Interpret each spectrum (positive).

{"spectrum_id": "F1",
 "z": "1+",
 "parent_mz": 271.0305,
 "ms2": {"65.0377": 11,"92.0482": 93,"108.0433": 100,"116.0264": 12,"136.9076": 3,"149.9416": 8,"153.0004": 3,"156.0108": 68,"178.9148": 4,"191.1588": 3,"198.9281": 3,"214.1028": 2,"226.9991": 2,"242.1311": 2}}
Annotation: Main product ions: 156.0108 C6H6NO2S+, 116.0264 C3H6N3S+, 108.0433 C6H6NO+, 92.0482 C6H6N+, 65.0377 C5H5+. C9H10N4O2S2, seen as [M+H]+. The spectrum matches sulfamethizole, Cc1nnc(NS(=O)(=O)c2ccc(N)cc2)s1 (MSI level 2). Retention 2.6 min.

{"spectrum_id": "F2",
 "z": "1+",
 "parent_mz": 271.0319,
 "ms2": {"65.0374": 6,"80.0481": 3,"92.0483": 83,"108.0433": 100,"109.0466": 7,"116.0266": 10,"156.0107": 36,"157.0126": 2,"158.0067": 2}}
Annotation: Fragments: 156.0107 C6H6NO2S+, 108.0433 C6H6NO+, 92.0483 C6H6N+. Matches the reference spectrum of sulfamethizole. Formula C9H10N4O2S2, ion [M+H]+, structure Cc1nnc(NS(=O)(=O)c2ccc(N)cc2)s1. Retention 2.6 min.

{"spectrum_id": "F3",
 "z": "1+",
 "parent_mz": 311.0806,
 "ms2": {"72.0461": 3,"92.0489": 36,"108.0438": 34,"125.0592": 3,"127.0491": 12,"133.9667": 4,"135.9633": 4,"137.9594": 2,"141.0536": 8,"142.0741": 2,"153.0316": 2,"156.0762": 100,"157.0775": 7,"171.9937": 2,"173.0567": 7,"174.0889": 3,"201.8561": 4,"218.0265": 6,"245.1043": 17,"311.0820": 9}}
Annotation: Fragment formulas: 156.0762 C6H10N3O2+, 92.0489 C6H6N+. Formula C12H14N4O4S, ion [M+H]+. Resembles Sulfadimethoxine (c1cc(S(=O)(=O)Nc2cc(OC)nc(OC)n2)ccc1N) but not peak for peak; possibly an isomer. Retention 3.8 min.

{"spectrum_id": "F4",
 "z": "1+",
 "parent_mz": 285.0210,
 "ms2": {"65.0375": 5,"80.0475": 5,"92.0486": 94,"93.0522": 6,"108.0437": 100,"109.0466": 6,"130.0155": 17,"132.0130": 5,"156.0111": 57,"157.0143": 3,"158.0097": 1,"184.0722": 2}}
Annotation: Main product ions: 108.0437 C6H6NO+, 92.0486 C6H6N+. Putatively Sulfachloropyridazine (C10H9ClN4O2S, [M+H]+): Nc1ccc(S(=O)(=O)Nc2ccc(Cl)nn2)cc1. Retention 3.0 min.

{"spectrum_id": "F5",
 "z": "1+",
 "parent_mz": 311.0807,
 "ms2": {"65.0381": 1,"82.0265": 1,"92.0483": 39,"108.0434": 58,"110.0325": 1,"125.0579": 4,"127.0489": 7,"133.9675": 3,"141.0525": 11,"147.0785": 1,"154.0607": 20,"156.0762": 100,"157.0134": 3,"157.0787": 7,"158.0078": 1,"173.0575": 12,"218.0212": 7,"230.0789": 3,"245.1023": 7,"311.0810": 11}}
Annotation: Peaks explained: 156.0762 C6H10N3O2+, 154.0607 C6H8N3O2+, 108.0434 C6H6NO+, 92.0483 C6H6N+. Putatively Sulfadimethoxine (C12H14N4O4S, [M+H]+): COc1cc(NS(=O)(=O)c2ccc(N)cc2)nc(OC)n1. Retention 3.8 min.

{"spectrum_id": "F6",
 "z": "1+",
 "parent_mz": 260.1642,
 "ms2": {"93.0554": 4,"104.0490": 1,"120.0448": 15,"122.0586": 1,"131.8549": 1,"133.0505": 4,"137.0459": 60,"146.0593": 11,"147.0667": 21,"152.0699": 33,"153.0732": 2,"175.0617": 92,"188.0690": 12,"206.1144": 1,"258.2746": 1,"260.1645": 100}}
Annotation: Fragments: 188.0690 C11H10NO2+, 146.0593 C9H8NO+, 104.0490 C7H6N+. Tentative: 2-heptyl-3-hydroxy-4(1H)-Quinolone (C16H21NO2, [M+H]+), CCCCCCCc1[nH]c2ccccc2c(=O)c1O, or a close isomer. Retention 7.8 min.

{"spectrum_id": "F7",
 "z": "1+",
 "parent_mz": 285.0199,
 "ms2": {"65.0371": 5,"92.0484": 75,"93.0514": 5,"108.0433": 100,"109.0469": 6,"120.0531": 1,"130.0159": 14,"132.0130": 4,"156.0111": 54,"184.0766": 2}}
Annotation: Assigned ions: 156.0111 C6H6NO2S+, 130.0159 C4H5ClN3+, 108.0433 C6H6NO+, 92.0484 C6H6N+. Putatively Sulfachloropyridazine (C10H9ClN4O2S, [M+H]+): Nc1ccc(S(=O)(=O)Nc2ccc(Cl)nn2)cc1. Retention 2.9 min.

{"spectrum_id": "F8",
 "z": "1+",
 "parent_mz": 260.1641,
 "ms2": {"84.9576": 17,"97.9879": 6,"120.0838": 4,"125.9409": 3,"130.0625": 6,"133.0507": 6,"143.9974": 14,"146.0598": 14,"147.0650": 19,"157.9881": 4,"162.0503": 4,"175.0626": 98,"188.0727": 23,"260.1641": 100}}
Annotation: [M+H]+ of 2-heptyl-3-hydroxy-4(1H)-Quinolone (C16H21NO2); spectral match. CCCCCCCc1[nH]c2ccccc2c(=O)c1O. Retention 6.3 min.

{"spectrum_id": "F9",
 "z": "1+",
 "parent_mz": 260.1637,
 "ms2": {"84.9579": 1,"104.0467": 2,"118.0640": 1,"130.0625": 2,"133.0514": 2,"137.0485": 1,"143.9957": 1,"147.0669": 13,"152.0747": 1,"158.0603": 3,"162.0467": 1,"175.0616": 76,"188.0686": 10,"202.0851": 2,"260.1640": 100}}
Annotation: Main product ions: 202.0851 C12H12NO2+, 188.0686 C11H10NO2+, 158.0603 C10H8NO+, 118.0640 C8H8N+. Neutral formula C16H21NO2 ([M+H]+); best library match 2-heptyl-3-hydroxy-4(1H)-Quinolone, SMILES CCCCCCCc1[nH]c2ccccc2c(=O)c1O. Retention 8.4 min.

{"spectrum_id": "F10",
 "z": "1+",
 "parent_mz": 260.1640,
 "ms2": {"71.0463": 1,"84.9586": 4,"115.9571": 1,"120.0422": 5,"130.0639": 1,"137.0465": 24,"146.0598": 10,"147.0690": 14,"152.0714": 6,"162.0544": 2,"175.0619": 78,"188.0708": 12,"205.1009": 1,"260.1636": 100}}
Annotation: Fragment formulas: 188.0708 C11H10NO2+, 162.0544 C9H8NO2+, 146.0598 C9H8NO+, 130.0639 C9H8N+. C16H21NO2, [M+H]+: 2-heptyl-3-hydroxy-4(1H)-Quinolone or an isomer (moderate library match). CCCCCCCc1[nH]c2ccccc2c(=O)c1O. Retention 7.8 min.

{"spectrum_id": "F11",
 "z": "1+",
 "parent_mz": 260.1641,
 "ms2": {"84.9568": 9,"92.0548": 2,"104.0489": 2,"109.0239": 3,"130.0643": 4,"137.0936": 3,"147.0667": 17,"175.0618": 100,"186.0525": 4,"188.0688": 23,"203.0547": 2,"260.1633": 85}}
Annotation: Assigned ions: 188.0688 C11H10NO2+, 130.0643 C9H8N+, 104.0489 C7H6N+. C16H21NO2, seen as [M+H]+. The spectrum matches 2-heptyl-3-hydroxy-4(1H)-Quinolone, CCCCCCCc1[nH]c2ccccc2c(=O)c1O (MSI level 2). Retention 6.6 min.

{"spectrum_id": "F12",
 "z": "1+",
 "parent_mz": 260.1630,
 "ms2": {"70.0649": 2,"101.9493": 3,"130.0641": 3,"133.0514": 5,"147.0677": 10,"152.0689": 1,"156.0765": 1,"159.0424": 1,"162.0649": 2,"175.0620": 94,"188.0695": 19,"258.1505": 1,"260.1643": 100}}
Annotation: Assigned ions: 188.0695 C11H10NO2+, 130.0641 C9H8N+. 2-heptyl-3-hydroxy-4(1H)-Quinolone, C16H21NO2, [M+H]+, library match (level 2). SMILES CCCCCCCc1[nH]c2ccccc2c(=O)c1O. Retention 8.1 min.

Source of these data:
Acquired on: impact
Study design: Pseudomonas aeruginosa PAO1 was grown statically for 72 h in synthetic cystic fibrosis sputum medium (SCFM1) with or without 0.5% porcine gastric mucin. The study asks how mucin changes secondary metabolite production, including siderophores. Uninoculated medium controls and standard mixes were also run.
Run type: standard
Data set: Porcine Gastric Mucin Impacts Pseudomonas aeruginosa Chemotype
Keywords: mucin, porcine gastric mucin, artificial sputum medium, ASM
